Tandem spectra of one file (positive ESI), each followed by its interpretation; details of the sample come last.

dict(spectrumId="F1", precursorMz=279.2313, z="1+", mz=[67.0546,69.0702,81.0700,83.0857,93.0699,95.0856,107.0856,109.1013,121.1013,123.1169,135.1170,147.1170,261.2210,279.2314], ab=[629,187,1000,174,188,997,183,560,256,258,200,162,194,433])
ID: The ion is C18H31O2+. Likely class: Fatty Acyls. May be an in-source fragment. Estimated probability 1.00. Eluted at 282 s.
Assigned peaks: m/z 67.0546 C5H7+; m/z 69.0702 C5H9+; m/z 81.0700 C6H9+ loss of C12H22O2; m/z 83.0857 C6H11+ loss of C12H20O2; m/z 93.0699 C7H9+ loss of C11H22O2; m/z 95.0856 C7H11+ loss of C11H20O2; m/z 107.0856 C8H11+ loss of C10H20O2; m/z 109.1013 C8H13+ loss of C10H18O2; m/z 123.1169 C9H15+ loss of C9H16O2; m/z 135.1170 C10H15+ loss of C8H16O2; m/z 147.1170 C11H15+ loss of C7H16O2; m/z 261.2210 C18H29O+ loss of H2O; m/z 279.2314 C18H31O2+ (precursor)

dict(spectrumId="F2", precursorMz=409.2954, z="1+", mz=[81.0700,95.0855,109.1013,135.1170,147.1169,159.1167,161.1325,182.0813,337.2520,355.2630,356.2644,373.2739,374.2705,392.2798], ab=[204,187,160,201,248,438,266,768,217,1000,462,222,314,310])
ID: Muricholic acid, CC(CCC(=O)O)C1CCC2C3C(O)C(O)C4CC(O)CCC4(C)C3CCC12C or a close isomer (C24H40O5, [M+H]+). Estimated probability 0.92. Eluted at 255 s.
Assigned peaks: m/z 81.0700 C6H9+; m/z 95.0855 C7H11+; m/z 109.1013 C8H13+; m/z 135.1170 C10H15+; m/z 147.1169 C11H15+; m/z 159.1167 C12H15+; m/z 161.1325 C12H17+; m/z 337.2520 C24H33O+ loss of H8O4; m/z 355.2630 C24H35O2+ loss of 3 H2O; m/z 373.2739 C24H37O3+ loss of 2 H2O
Ranked candidates for C24H40O5 [M+H]+: Muricholic acid, CC(CCC(=O)O)C1CCC2C3C(O)C(O)C4CC(O)CCC4(C)C3CCC12C (0.48); 3beta,5alpha,6beta-Trihydroxycholan-24-oic Acid, CC(CCC(=O)O)C1CCC2C3CC(O)C4(O)CC(O)CCC4(C)C3CCC12C (0.07); 1beta,3alpha,7alpha-Trihydroxy-5beta-cholan-24-oic Acid, CC(CCC(=O)O)C1CCC2C3C(O)CC4CC(O)CC(O)C4(C)C3CCC12C (0.05); 3a,4b,7a-trihydroxy-5b-cholanoic acid, CC(CCC(=O)O)C1CCC2C3C(O)CC4C(O)C(O)CCC4(C)C3CCC12C (0.05); 3alpha,12alpha,15alpha-Trihydroxy-5beta-cholan-24-oic Acid, CC(CCC(=O)O)C1CC(O)C2C3CCC4CC(O)CCC4(C)C3CC(O)C12C (0.03); something else (0.32)

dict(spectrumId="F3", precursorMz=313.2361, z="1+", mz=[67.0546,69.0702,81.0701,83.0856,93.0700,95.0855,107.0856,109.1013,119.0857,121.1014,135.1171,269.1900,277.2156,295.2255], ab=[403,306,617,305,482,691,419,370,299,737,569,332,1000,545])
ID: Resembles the [M+H-H2O]+ spectrum of FA 18:2;O3 (m/z 311.2217); the precursor differs by +H2. Ion formula C18H33O4+. Probably two more hydrogens (a reduced form); the site is not known. Treat the relationship as a lead only. Eluted at 268 s.
Assigned peaks: m/z 67.0546 C5H7+; m/z 69.0702 C5H9+; m/z 81.0701 C6H9+; m/z 83.0856 C6H11+; m/z 93.0700 C7H9+; m/z 95.0855 C7H11+; m/z 107.0856 C8H11+; m/z 109.1013 C8H13+; m/z 119.0857 C9H11+ loss of C9H22O4; m/z 135.1171 C10H15+ loss of C8H18O4; m/z 277.2156 C18H29O2+ loss of 2 H2O; m/z 295.2255 C18H31O3+ loss of H2O

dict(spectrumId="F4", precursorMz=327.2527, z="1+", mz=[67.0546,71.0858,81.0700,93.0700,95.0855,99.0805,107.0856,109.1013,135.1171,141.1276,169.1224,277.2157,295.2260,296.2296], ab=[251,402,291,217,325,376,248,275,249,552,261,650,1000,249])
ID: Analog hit: FA 18:1;O methyl ester | [M+H-H2O]+ | delta +31.9898 | +O2. Ion formula C19H35O4+. The scaffold is a hypothesis. Eluted at 296 s.
Assigned peaks: m/z 67.0546 C5H7+; m/z 71.0858 C5H11+; m/z 81.0700 C6H9+; m/z 93.0700 C7H9+; m/z 95.0855 C7H11+; m/z 107.0856 C8H11+; m/z 109.1013 C8H13+; m/z 135.1171 C10H15+ loss of C9H20O4; m/z 169.1224 C10H17O2+ loss of C9H18O2; m/z 277.2157 C18H29O2+ loss of CH6O2; m/z 295.2260 C18H31O3+ loss of CH4O

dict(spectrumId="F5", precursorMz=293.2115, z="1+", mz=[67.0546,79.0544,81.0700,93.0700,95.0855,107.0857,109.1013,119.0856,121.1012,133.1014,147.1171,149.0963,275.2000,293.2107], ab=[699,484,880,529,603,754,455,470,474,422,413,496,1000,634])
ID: The ion is C18H29O3+. Estimated probability 1.00. Eluted at 277 s.
Assigned peaks: m/z 67.0546 C5H7+; m/z 79.0544 C6H7+; m/z 81.0700 C6H9+; m/z 93.0700 C7H9+; m/z 95.0855 C7H11+ loss of C11H18O3; m/z 107.0857 C8H11+ loss of C10H18O3; m/z 109.1013 C8H13+ loss of C10H16O3; m/z 119.0856 C9H11+ loss of C9H18O3; m/z 133.1014 C10H13+ loss of C8H16O3; m/z 147.1171 C11H15+ loss of C7H14O3; m/z 149.0963 C10H13O+ loss of C8H16O2; m/z 275.2000 C18H27O2+ loss of H2O; m/z 293.2107 C18H29O3+ (precursor)

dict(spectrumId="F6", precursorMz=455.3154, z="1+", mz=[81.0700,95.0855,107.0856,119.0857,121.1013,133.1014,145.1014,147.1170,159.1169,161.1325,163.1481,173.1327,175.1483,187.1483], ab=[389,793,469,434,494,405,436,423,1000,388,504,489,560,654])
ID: Level 3: related to the [M+H-H2O]+ ion of enoxolone, CC1(C(=O)O)CCC2(C)CCC3(C)C(=CC(=O)C4C5(C)CCC(O)C(C)(C)C5CCC43C)C2C1, with +O -CH2 (+1.9793 Da). Ion formula C29H43O4+. Treat the relationship as a lead only. Eluted at 261 s.
Assigned peaks: m/z 81.0700 C6H9+; m/z 95.0855 C7H11+; m/z 107.0856 C8H11+; m/z 119.0857 C9H11+; m/z 133.1014 C10H13+; m/z 145.1014 C11H13+; m/z 147.1170 C11H15+; m/z 159.1169 C12H15+; m/z 161.1325 C12H17+; m/z 163.1481 C12H19+; m/z 173.1327 C13H17+; m/z 175.1483 C13H19+; m/z 187.1483 C14H19+

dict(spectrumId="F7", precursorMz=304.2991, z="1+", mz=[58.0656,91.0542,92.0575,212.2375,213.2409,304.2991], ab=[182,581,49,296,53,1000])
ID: Benzododecinium, CCCCCCCCCCCC[N+](C)(C)Cc1ccccc1 or a close isomer (C21H38N, [M]+). Likely class: Benzene and substituted derivatives. Estimated probability 0.96. Eluted at 305 s.
Assigned peaks: m/z 58.0656 C3H8N+; m/z 91.0542 C7H7+; m/z 212.2375 C14H30N+ loss of C7H8; m/z 304.2991 C21H38N+ (precursor)
Ranked candidates for C21H38N [M]+: Benzododecinium, CCCCCCCCCCCC[N+](C)(C)Cc1ccccc1 (0.96); something else (0.04)

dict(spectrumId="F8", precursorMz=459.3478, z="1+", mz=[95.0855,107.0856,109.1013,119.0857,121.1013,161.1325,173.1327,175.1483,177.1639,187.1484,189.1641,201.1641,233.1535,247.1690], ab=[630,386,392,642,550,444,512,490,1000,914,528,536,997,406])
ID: Ion C29H47O4+, likely [M+H]+ of C29H46O4; structure open. Estimated probability 0.98. Eluted at 302 s.
Assigned peaks: m/z 95.0855 C7H11+; m/z 107.0856 C8H11+; m/z 109.1013 C8H13+; m/z 119.0857 C9H11+; m/z 161.1325 C12H17+; m/z 173.1327 C13H17+; m/z 175.1483 C13H19+; m/z 177.1639 C13H21+; m/z 187.1484 C14H19+; m/z 189.1641 C14H21+; m/z 201.1641 C15H21+; m/z 233.1535 C15H21O2+; m/z 247.1690 C16H23O2+

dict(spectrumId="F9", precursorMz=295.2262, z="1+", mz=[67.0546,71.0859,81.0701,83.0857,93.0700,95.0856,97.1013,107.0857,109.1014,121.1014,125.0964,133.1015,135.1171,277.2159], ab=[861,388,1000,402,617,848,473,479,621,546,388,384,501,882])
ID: The ion is C18H31O3+. Estimated probability 1.00. Eluted at 301 s.
Assigned peaks: m/z 67.0546 C5H7+; m/z 71.0859 C5H11+; m/z 81.0701 C6H9+; m/z 83.0857 C6H11+; m/z 93.0700 C7H9+; m/z 95.0856 C7H11+; m/z 97.1013 C7H13+ loss of C11H18O3; m/z 107.0857 C8H11+ loss of C10H20O3; m/z 109.1014 C8H13+ loss of C10H18O3; m/z 125.0964 C8H13O+ loss of C10H18O2; m/z 133.1015 C10H13+ loss of C8H18O3; m/z 135.1171 C10H15+ loss of C8H16O3; m/z 277.2159 C18H29O2+ loss of H2O

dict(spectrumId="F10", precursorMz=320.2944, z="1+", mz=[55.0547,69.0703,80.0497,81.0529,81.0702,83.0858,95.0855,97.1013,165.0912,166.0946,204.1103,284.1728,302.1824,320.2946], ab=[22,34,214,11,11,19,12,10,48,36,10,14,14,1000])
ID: The ion is C21H38NO+. Estimated probability 0.97. Eluted at 262 s.
Assigned peaks: m/z 55.0547 C4H7+; m/z 69.0703 C5H9+; m/z 80.0497 C5H6N+; m/z 81.0702 C6H9+; m/z 83.0858 C6H11+; m/z 95.0855 C7H11+; m/z 97.1013 C7H13+; m/z 320.2946 C21H38NO+ (precursor)

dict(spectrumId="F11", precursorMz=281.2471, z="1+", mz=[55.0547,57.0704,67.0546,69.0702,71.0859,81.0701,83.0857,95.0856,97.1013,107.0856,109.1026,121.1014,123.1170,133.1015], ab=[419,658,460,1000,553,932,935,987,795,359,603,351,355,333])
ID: The ion is C18H33O2+. Estimated probability 1.00. Eluted at 305 s.
Assigned peaks: m/z 55.0547 C4H7+; m/z 57.0704 C4H9+; m/z 67.0546 C5H7+; m/z 69.0702 C5H9+; m/z 71.0859 C5H11+; m/z 81.0701 C6H9+; m/z 83.0857 C6H11+ loss of C12H22O2; m/z 95.0856 C7H11+ loss of C11H22O2; m/z 97.1013 C7H13+ loss of C11H20O2; m/z 107.0856 C8H11+ loss of C10H22O2; m/z 109.1026 C8H13+ loss of C10H20O2; m/z 123.1170 C9H15+ loss of C9H18O2; m/z 133.1015 C10H13+ loss of C8H20O2

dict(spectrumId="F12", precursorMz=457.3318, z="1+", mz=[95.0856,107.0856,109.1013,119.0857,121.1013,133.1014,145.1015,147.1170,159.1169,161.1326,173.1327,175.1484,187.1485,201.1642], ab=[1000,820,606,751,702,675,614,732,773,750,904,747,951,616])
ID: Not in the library, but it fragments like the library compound (CC(=CCCC(C)C1CCC2(C)C3=CCC4C(C)(C)C(=O)CCC4(C)C3CCC12C)C(=O)O) offset by +1.9793 = +O -CH2. That gives C29H44O4 ([M+H]+). Treat the relationship as a lead only. Eluted at 271 s.
Assigned peaks: m/z 95.0856 C7H11+; m/z 107.0856 C8H11+; m/z 109.1013 C8H13+; m/z 119.0857 C9H11+; m/z 133.1014 C10H13+; m/z 145.1015 C11H13+; m/z 147.1170 C11H15+; m/z 159.1169 C12H15+; m/z 161.1326 C12H17+; m/z 173.1327 C13H17+; m/z 175.1484 C13H19+; m/z 187.1485 C14H19+; m/z 201.1642 C15H21+

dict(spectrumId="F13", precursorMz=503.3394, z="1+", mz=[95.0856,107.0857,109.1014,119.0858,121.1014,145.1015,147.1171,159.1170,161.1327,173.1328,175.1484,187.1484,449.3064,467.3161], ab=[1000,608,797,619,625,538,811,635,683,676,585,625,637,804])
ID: Ion C30H47O6+, likely [M+H]+ of C30H46O6; structure open. Estimated probability 0.84. Eluted at 275 s.
Assigned peaks: m/z 95.0856 C7H11+; m/z 107.0857 C8H11+; m/z 109.1014 C8H13+; m/z 119.0858 C9H11+; m/z 145.1015 C11H13+; m/z 147.1171 C11H15+; m/z 159.1170 C12H15+; m/z 161.1327 C12H17+; m/z 173.1328 C13H17+; m/z 175.1484 C13H19+; m/z 187.1484 C14H19+; m/z 449.3064 C30H41O3+ loss of 3 H2O; m/z 467.3161 C30H43O4+ loss of 2 H2O

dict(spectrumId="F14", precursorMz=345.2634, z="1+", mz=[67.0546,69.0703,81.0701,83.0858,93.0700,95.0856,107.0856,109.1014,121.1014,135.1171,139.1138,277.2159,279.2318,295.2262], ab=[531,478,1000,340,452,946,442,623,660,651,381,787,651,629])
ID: Ion C19H37O5+, likely [M+H]+ of C19H36O5; structure open. Estimated probability 0.96. Eluted at 288 s.
Assigned peaks: m/z 67.0546 C5H7+; m/z 69.0703 C5H9+; m/z 81.0701 C6H9+; m/z 83.0858 C6H11+; m/z 93.0700 C7H9+; m/z 95.0856 C7H11+; m/z 107.0856 C8H11+; m/z 109.1014 C8H13+; m/z 135.1171 C10H15+; m/z 277.2159 C18H29O2+ loss of CH8O3; m/z 279.2318 C18H31O2+ loss of CH6O3; m/z 295.2262 C18H31O3+ loss of CH6O2

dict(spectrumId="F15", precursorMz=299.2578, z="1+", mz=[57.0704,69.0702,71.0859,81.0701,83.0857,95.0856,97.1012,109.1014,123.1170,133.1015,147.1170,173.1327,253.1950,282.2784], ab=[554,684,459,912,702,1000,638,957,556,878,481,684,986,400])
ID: The ion is C18H35O3+. Estimated probability 1.00. Eluted at 304 s.
Assigned peaks: m/z 57.0704 C4H9+; m/z 69.0702 C5H9+; m/z 71.0859 C5H11+; m/z 81.0701 C6H9+; m/z 83.0857 C6H11+; m/z 95.0856 C7H11+; m/z 97.1012 C7H13+; m/z 109.1014 C8H13+ loss of C10H22O3; m/z 123.1170 C9H15+ loss of C9H20O3; m/z 133.1015 C10H13+ loss of C8H22O3; m/z 147.1170 C11H15+ loss of C7H20O3
Ranked candidates for C18H34O3 [M+H]+: FA 18:1+1O, CCCCCCCCC1OC1CCCCCCCC(=O)O (0.11); 10-Oxooctadecanoic acid, CCCCCCCCC(=O)CCCCCCCCC(=O)O (0.04); something else (0.85)

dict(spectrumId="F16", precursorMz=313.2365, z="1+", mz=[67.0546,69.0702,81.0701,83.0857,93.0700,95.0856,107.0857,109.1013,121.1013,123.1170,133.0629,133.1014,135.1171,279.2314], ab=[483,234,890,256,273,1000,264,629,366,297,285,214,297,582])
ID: The ion is C18H33O4+. Estimated probability 1.00. Eluted at 281 s.
Assigned peaks: m/z 67.0546 C5H7+; m/z 69.0702 C5H9+; m/z 81.0701 C6H9+; m/z 83.0857 C6H11+; m/z 93.0700 C7H9+; m/z 95.0856 C7H11+; m/z 107.0857 C8H11+; m/z 109.1013 C8H13+; m/z 123.1170 C9H15+ loss of C9H18O4; m/z 133.1014 C10H13+ loss of C8H20O4; m/z 135.1171 C10H15+ loss of C8H18O4

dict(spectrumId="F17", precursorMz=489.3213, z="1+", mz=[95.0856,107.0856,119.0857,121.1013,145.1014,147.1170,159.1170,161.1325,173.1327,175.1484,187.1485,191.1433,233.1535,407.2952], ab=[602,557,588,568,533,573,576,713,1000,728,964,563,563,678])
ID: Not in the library, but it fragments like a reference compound (CC1CCC2(C(=O)O)CCC3(C)C(=CCC4C5(C)C(O)C(O)C(O)C(C)(C)C5CCC43C)C2C1(C)O) offset by -16.0313 = -CH4. So [M+H]+ of C29H44O6. The formula is firmer than the structure. Eluted at 266 s.
Assigned peaks: m/z 95.0856 C7H11+; m/z 107.0856 C8H11+; m/z 119.0857 C9H11+; m/z 145.1014 C11H13+; m/z 147.1170 C11H15+; m/z 159.1170 C12H15+; m/z 161.1325 C12H17+; m/z 173.1327 C13H17+; m/z 175.1484 C13H19+; m/z 187.1485 C14H19+; m/z 191.1433 C13H19O+; m/z 407.2952 C28H39O2+ loss of CH6O4

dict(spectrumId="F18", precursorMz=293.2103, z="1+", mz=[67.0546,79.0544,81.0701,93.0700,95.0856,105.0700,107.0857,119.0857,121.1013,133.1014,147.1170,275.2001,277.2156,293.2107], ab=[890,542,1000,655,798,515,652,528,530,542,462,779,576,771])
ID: The ion is C18H29O3+. Likely class: Fatty Acyls. Estimated probability 1.00. Eluted at 263 s.
Assigned peaks: m/z 67.0546 C5H7+; m/z 79.0544 C6H7+; m/z 81.0701 C6H9+; m/z 93.0700 C7H9+; m/z 95.0856 C7H11+ loss of C11H18O3; m/z 105.0700 C8H9+ loss of C10H20O3; m/z 107.0857 C8H11+ loss of C10H18O3; m/z 119.0857 C9H11+ loss of C9H18O3; m/z 133.1014 C10H13+ loss of C8H16O3; m/z 147.1170 C11H15+ loss of C7H14O3; m/z 275.2001 C18H27O2+ loss of H2O; m/z 293.2107 C18H29O3+ (precursor)

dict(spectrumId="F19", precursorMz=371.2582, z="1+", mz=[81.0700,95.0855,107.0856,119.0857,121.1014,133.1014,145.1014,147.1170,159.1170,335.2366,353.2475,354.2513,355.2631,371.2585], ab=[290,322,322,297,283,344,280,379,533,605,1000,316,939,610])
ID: The ion is best explained as C24H35O3+. Eluted at 257 s.
Assigned peaks: m/z 81.0700 C6H9+; m/z 95.0855 C7H11+; m/z 107.0856 C8H11+; m/z 119.0857 C9H11+; m/z 133.1014 C10H13+; m/z 145.1014 C11H13+; m/z 147.1170 C11H15+; m/z 159.1170 C12H15+; m/z 335.2366 C24H31O+ loss of 2 H2O; m/z 353.2475 C24H33O2+ loss of H2O; m/z 371.2585 C24H35O3+ (precursor)

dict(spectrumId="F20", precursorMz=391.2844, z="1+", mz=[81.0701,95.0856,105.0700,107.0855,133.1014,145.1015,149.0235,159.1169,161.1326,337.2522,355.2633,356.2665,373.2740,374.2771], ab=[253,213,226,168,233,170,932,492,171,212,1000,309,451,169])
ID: The ion is C24H39O4+. Estimated probability 1.00. Eluted at 283 s.
Assigned peaks: m/z 81.0701 C6H9+; m/z 95.0856 C7H11+; m/z 105.0700 C8H9+; m/z 107.0855 C8H11+; m/z 133.1014 C10H13+; m/z 145.1015 C11H13+; m/z 149.0235 C8H5O3+; m/z 159.1169 C12H15+; m/z 161.1326 C12H17+; m/z 337.2522 C24H33O+ loss of 3 H2O; m/z 355.2633 C24H35O2+ loss of 2 H2O; m/z 373.2740 C24H37O3+ loss of H2O

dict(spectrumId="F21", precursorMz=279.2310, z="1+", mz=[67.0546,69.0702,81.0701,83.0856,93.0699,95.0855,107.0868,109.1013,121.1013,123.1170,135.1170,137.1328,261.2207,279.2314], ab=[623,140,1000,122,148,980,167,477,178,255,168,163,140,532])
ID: The ion is C18H31O2+. Likely class: Fatty Acyls. Estimated probability 1.00. Eluted at 267 s.
Assigned peaks: m/z 67.0546 C5H7+; m/z 69.0702 C5H9+; m/z 81.0701 C6H9+ loss of C12H22O2; m/z 83.0856 C6H11+ loss of C12H20O2; m/z 93.0699 C7H9+ loss of C11H22O2; m/z 95.0855 C7H11+ loss of C11H20O2; m/z 107.0868 C8H11+ loss of C10H20O2; m/z 109.1013 C8H13+ loss of C10H18O2; m/z 123.1170 C9H15+ loss of C9H16O2; m/z 135.1170 C10H15+ loss of C8H16O2; m/z 137.1328 C10H17+ loss of C8H14O2; m/z 261.2207 C18H29O+ loss of H2O; m/z 279.2314 C18H31O2+ (precursor)

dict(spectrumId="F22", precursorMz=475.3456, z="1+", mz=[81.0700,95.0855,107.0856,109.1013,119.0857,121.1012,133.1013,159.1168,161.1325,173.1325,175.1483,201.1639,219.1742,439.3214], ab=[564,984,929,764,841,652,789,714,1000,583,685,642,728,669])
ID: The ion is C29H47O5+. Estimated probability 0.99. Eluted at 250 s.
Assigned peaks: m/z 81.0700 C6H9+; m/z 95.0855 C7H11+; m/z 107.0856 C8H11+; m/z 109.1013 C8H13+; m/z 119.0857 C9H11+; m/z 133.1013 C10H13+; m/z 159.1168 C12H15+; m/z 161.1325 C12H17+; m/z 173.1325 C13H17+; m/z 175.1483 C13H19+; m/z 201.1639 C15H21+; m/z 219.1742 C15H23O+; m/z 439.3214 C29H43O3+ loss of 2 H2O

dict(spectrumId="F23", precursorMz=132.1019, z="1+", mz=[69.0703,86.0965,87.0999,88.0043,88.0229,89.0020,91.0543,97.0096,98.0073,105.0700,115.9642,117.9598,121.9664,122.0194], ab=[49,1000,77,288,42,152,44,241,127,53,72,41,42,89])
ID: Ion C6H14NO2+, likely [M+H]+ of C6H13NO2; structure open. Likely class: Carboxylic acids and derivatives. Estimated probability 0.97. Eluted at 284 s.
Assigned peaks: m/z 69.0703 C5H9+ loss of CH5NO2; m/z 86.0965 C5H12N+ loss of CH2O2
Ranked candidates for C6H13NO2 [M+H]+: Leucine, CC(C)CC(N)C(=O)O (0.07); Isoleucine, CCC(C)C(N)C(=O)O (0.06); Norleucine, CCCCC(N)C(=O)O (0.04); something else (0.83)

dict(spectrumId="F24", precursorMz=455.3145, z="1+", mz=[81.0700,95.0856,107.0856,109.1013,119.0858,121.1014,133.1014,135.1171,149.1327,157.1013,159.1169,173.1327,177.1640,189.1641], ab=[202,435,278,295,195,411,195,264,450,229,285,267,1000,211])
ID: The ion is C29H43O4+. Estimated probability 1.00. Eluted at 299 s.
Assigned peaks: m/z 81.0700 C6H9+; m/z 95.0856 C7H11+; m/z 107.0856 C8H11+; m/z 109.1013 C8H13+; m/z 119.0858 C9H11+; m/z 133.1014 C10H13+; m/z 135.1171 C10H15+; m/z 149.1327 C11H17+; m/z 157.1013 C12H13+; m/z 159.1169 C12H15+; m/z 173.1327 C13H17+; m/z 177.1640 C13H21+; m/z 189.1641 C14H21+

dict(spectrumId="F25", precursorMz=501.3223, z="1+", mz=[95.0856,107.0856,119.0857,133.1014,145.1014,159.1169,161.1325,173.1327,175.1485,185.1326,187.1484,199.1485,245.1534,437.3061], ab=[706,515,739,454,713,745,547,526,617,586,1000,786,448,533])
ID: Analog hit: ilexgeninA | CC1CCC2(C(=O)O)CCC3(C)C(=CCC4C5(C)CCC(O)C(C)(C(=O)O)C5CCC43C)C2C1(C)O | [M+H]+ | delta -2.0157 | -H2. So [M+H]+ of C30H44O6. Suggests two fewer hydrogens (one more ring or double bond). The link is tentative. Eluted at 282 s.
Assigned peaks: m/z 95.0856 C7H11+; m/z 107.0856 C8H11+; m/z 119.0857 C9H11+; m/z 133.1014 C10H13+; m/z 145.1014 C11H13+; m/z 159.1169 C12H15+; m/z 161.1325 C12H17+; m/z 173.1327 C13H17+; m/z 175.1485 C13H19+; m/z 185.1326 C14H17+; m/z 187.1484 C14H19+; m/z 199.1485 C15H19+; m/z 245.1534 C16H21O2+; m/z 437.3061 C29H41O3+ loss of CH2O2 + H2O

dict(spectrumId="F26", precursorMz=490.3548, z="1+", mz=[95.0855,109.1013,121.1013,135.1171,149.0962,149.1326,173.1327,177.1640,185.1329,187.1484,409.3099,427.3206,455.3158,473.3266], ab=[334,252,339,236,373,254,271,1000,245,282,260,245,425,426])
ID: Ion C29H48NO5+, likely [M+NH4]+ of C29H44O5; structure open. Estimated probability 0.92. Eluted at 281 s.
Assigned peaks: m/z 95.0855 C7H11+; m/z 109.1013 C8H13+; m/z 135.1171 C10H15+; m/z 149.0962 C10H13O+; m/z 149.1326 C11H17+; m/z 173.1327 C13H17+; m/z 177.1640 C13H21+; m/z 185.1329 C14H17+; m/z 187.1484 C14H19+; m/z 409.3099 C28H41O2+ loss of CH7NO3; m/z 427.3206 C28H43O3+ loss of CH5NO2; m/z 455.3158 C29H43O4+ loss of H2O + NH3; m/z 473.3266 C29H45O5+ loss of NH3

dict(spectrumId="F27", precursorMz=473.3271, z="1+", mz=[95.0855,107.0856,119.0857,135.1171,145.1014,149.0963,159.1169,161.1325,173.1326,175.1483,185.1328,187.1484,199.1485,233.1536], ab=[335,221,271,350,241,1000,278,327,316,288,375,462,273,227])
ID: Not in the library, but it fragments like a known compound (C=C(C)C1CCC2(C(=O)O)CCC3(C)C(CCC4C5(C)CCC(=O)C(C)(C)C5C(O)CC43C)C12) offset by +1.9793 = +O -CH2. Ion C29H45O5+, neutral C29H44O5. The formula is firmer than the structure. Eluted at 276 s.
Assigned peaks: m/z 95.0855 C7H11+; m/z 107.0856 C8H11+; m/z 119.0857 C9H11+; m/z 135.1171 C10H15+; m/z 145.1014 C11H13+; m/z 149.0963 C10H13O+; m/z 159.1169 C12H15+; m/z 161.1325 C12H17+; m/z 173.1326 C13H17+; m/z 175.1483 C13H19+; m/z 185.1328 C14H17+; m/z 187.1484 C14H19+; m/z 199.1485 C15H19+; m/z 233.1536 C15H21O2+

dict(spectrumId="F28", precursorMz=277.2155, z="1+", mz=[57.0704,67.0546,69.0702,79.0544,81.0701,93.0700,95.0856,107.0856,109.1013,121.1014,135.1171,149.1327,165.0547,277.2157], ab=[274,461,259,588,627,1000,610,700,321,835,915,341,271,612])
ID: The ion is C18H29O2+. Estimated probability 1.00. Eluted at 306 s.
Assigned peaks: m/z 57.0704 C4H9+; m/z 67.0546 C5H7+; m/z 69.0702 C5H9+; m/z 79.0544 C6H7+ loss of C12H22O2; m/z 81.0701 C6H9+ loss of C12H20O2; m/z 93.0700 C7H9+ loss of C11H20O2; m/z 95.0856 C7H11+ loss of C11H18O2; m/z 107.0856 C8H11+ loss of C10H18O2; m/z 109.1013 C8H13+ loss of C10H16O2; m/z 135.1171 C10H15+ loss of C8H14O2; m/z 149.1327 C11H17+ loss of C7H12O2; m/z 277.2157 C18H29O2+ (precursor)

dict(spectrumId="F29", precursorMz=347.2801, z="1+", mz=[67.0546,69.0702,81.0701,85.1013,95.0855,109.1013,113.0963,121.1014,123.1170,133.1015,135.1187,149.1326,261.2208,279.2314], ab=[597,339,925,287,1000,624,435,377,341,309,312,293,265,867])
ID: Ion C19H39O5+, likely [M+H]+ of C19H38O5; structure open. Likely class: Fatty Acyls. Estimated probability 0.98. Eluted at 274 s.
Assigned peaks: m/z 67.0546 C5H7+; m/z 69.0702 C5H9+; m/z 81.0701 C6H9+; m/z 85.1013 C6H13+; m/z 95.0855 C7H11+; m/z 109.1013 C8H13+; m/z 113.0963 C7H13O+; m/z 123.1170 C9H15+; m/z 133.1015 C10H13+; m/z 149.1326 C11H17+ loss of C8H22O5; m/z 261.2208 C18H29O+ loss of CH10O4; m/z 279.2314 C18H31O2+ loss of CH8O3
Ranked candidates for C19H38O5 [M+H]+: methyl (9S,12S,13S)-9,12,13-trihydroxyoctadecanoate, CCCCCC(O)C(O)CCC(O)CCCCCCCC(=O)OC (0.30); methyl 9,10,13-trihydroxyoctadecanoate, CCCCCC(O)CCC(O)C(O)CCCCCCCC(=O)OC (0.05); methyl 9,10,12-trihydroxyoctadecanoate, CCCCCCC(O)CC(O)C(O)CCCCCCCC(=O)OC (0.03); CCCCCC(O)C(O)CC(O)CCCCCCCCC(=O)OC (in silico) (0.03); something else (0.59)

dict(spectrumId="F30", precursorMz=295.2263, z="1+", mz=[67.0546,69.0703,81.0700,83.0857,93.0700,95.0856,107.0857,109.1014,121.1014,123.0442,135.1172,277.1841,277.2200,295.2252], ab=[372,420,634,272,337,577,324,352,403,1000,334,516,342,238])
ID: The ion is C18H31O3+. Estimated probability 1.00. Eluted at 275 s.
Assigned peaks: m/z 67.0546 C5H7+; m/z 69.0703 C5H9+; m/z 81.0700 C6H9+; m/z 83.0857 C6H11+; m/z 93.0700 C7H9+; m/z 95.0856 C7H11+; m/z 107.0857 C8H11+ loss of C10H20O3; m/z 109.1014 C8H13+ loss of C10H18O3; m/z 123.0442 C7H7O2+ loss of C11H24O; m/z 135.1172 C10H15+ loss of C8H16O3; m/z 295.2252 C18H31O3+ (precursor)

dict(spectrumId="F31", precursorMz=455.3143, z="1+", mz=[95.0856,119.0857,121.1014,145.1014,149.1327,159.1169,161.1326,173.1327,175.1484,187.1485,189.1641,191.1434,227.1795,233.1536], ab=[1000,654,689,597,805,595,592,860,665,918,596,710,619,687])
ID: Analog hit: Asiatic Acid | CC1CCC2(C(=O)O)CCC3(C)C(=CCC4C5(C)CC(O)C(O)C(C)(CO)C5CCC43C)C2C1C | [M+H-H2O]+ | delta -16.0313 | -CH4. Ion formula C29H43O4+. Treat the relationship as a lead only. Possibly an in-source product of F26. Eluted at 284 s.
Assigned peaks: m/z 95.0856 C7H11+; m/z 119.0857 C9H11+; m/z 145.1014 C11H13+; m/z 149.1327 C11H17+; m/z 159.1169 C12H15+; m/z 161.1326 C12H17+; m/z 173.1327 C13H17+; m/z 175.1484 C13H19+; m/z 187.1485 C14H19+; m/z 189.1641 C14H21+; m/z 191.1434 C13H19O+

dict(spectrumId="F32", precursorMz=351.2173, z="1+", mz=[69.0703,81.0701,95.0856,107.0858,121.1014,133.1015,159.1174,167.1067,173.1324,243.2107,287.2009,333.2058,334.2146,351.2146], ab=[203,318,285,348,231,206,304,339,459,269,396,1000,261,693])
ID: Level 3: related to the [M+H-2H2O]+ ion of a known compound, CC1CCC2(CO)C(C(=O)O)=CCCC2C1(C)CCC(CO)CCO, with +O2 (+31.9898 Da). Ion formula C20H31O5+. The scaffold is a hypothesis. Eluted at 263 s.
Assigned peaks: m/z 69.0703 C5H9+; m/z 81.0701 C6H9+; m/z 95.0856 C7H11+; m/z 107.0858 C8H11+; m/z 133.1015 C10H13+; m/z 159.1174 C12H15+ loss of C8H16O5; m/z 167.1067 C10H15O2+ loss of C10H16O3; m/z 173.1324 C13H17+ loss of C7H14O5; m/z 287.2009 C19H27O2+ loss of CH2O2 + H2O; m/z 333.2058 C20H29O4+ loss of H2O; m/z 351.2146 C20H31O5+ (precursor)

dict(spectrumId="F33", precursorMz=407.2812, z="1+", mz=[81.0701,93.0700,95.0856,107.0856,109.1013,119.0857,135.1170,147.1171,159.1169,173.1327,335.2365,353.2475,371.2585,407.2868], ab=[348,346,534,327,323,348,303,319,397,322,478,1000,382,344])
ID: Ion C24H39O5+, likely [M+H]+ of C24H38O5; structure open. Likely class: Steroids and steroid derivatives. Estimated probability 0.93. Eluted at 267 s.
Assigned peaks: m/z 81.0701 C6H9+; m/z 93.0700 C7H9+; m/z 95.0856 C7H11+; m/z 107.0856 C8H11+; m/z 109.1013 C8H13+; m/z 119.0857 C9H11+; m/z 135.1170 C10H15+; m/z 147.1171 C11H15+; m/z 159.1169 C12H15+; m/z 173.1327 C13H17+; m/z 335.2365 C24H31O+ loss of H8O4; m/z 353.2475 C24H33O2+ loss of 3 H2O; m/z 371.2585 C24H35O3+ loss of 2 H2O

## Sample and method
Sample origin: Mus musculus
Acquired on: Q-Exactive
Preparation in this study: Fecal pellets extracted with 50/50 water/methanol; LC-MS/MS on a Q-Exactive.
Setting: In chamber
Cage: 5
Medium: high-fat diet
Material: feces
Time: collection 1
Extract: 50/50 water/methanol
Genotype: LDLR knockout
Treatment: intermittent hypoxia (IHH)
Dose: 6 weeks
Latitude and longitude as deposited: 32.84 N, 117.26 W
Study: Mouse Fecal Metabolites
Keywords: Mouse, Fecal, Feces
